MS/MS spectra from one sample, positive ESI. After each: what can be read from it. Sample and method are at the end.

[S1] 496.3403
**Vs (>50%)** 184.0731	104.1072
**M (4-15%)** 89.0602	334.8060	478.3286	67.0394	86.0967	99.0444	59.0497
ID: lysophosphatidylcholine; LPC 16:0; C24H50NO7P; [M+H]+. Eluted at 1533 s.

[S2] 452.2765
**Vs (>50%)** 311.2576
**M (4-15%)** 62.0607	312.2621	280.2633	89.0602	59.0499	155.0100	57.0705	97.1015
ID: [M+H]+ of LPE 16:1, C21H42NO7P (rule-based lipid annotation). Eluted at 1530 s.

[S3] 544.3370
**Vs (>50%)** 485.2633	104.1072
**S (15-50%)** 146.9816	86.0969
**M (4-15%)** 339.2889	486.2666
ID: LPC 18:1, C26H52NO7P, [M+Na]+ (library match). The chain is known only by its carbons and double bonds. Belongs to lysophosphatidylcholine. Eluted at 1533 s.

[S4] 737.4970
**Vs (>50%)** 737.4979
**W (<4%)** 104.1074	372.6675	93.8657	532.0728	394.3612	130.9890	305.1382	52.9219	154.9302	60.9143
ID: Unassigned. Eluted at 1529 s.

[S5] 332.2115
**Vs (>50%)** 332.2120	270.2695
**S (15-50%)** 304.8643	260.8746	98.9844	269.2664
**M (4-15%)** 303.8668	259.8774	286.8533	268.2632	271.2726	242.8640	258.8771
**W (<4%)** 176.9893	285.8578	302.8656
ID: No confident match or formula. Eluted at 1534 s.

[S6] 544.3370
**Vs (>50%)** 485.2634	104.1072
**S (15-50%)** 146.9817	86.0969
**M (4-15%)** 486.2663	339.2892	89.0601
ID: LPC 18:1, C26H52NO7P, [M+Na]+ (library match). The chain is known only by its carbons and double bonds. (lysophosphatidylcholine). Eluted at 1528 s.

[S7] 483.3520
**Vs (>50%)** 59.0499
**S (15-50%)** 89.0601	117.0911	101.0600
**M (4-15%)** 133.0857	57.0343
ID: Level 3: C24H50O9 | [M+H]+ | PPG (8) or isomer | CC(O)COC(C)COC(C)COC(C)COC(C)COC(C)COC(C)COC(C)CO. Class: Organic oxygen compounds > Organooxygen compounds. Eluted at 1535 s.

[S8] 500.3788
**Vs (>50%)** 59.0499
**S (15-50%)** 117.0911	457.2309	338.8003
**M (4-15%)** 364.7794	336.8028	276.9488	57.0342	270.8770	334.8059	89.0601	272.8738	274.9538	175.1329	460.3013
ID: [M+NH4]+ of C24H50O9: PPG (8), CC(O)COC(C)COC(C)COC(C)COC(C)COC(C)COC(C)COC(C)CO, or an isomer much like it. Likely class: Organooxygen compounds. Eluted at 1529 s.
Chance of each structure for C24H50O9 [M+NH4]+: PPG (8), CC(O)COC(C)COC(C)COC(C)COC(C)COC(C)COC(C)COC(C)CO (0.36); CC(O)COC(C)COC(C)COC(C)COCC(C)OCC(C)OCC(C)OCC(C)O (0.10); other (0.54)

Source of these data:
Organism or sample type: Bathymodiolus brooksi
Mass spectrometer: Q Exactive
Preparation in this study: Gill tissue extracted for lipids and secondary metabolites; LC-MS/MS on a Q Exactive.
Sample: material: gill tissue
Title: Bathymodiolus comp
Tags: metabolomics
Accession: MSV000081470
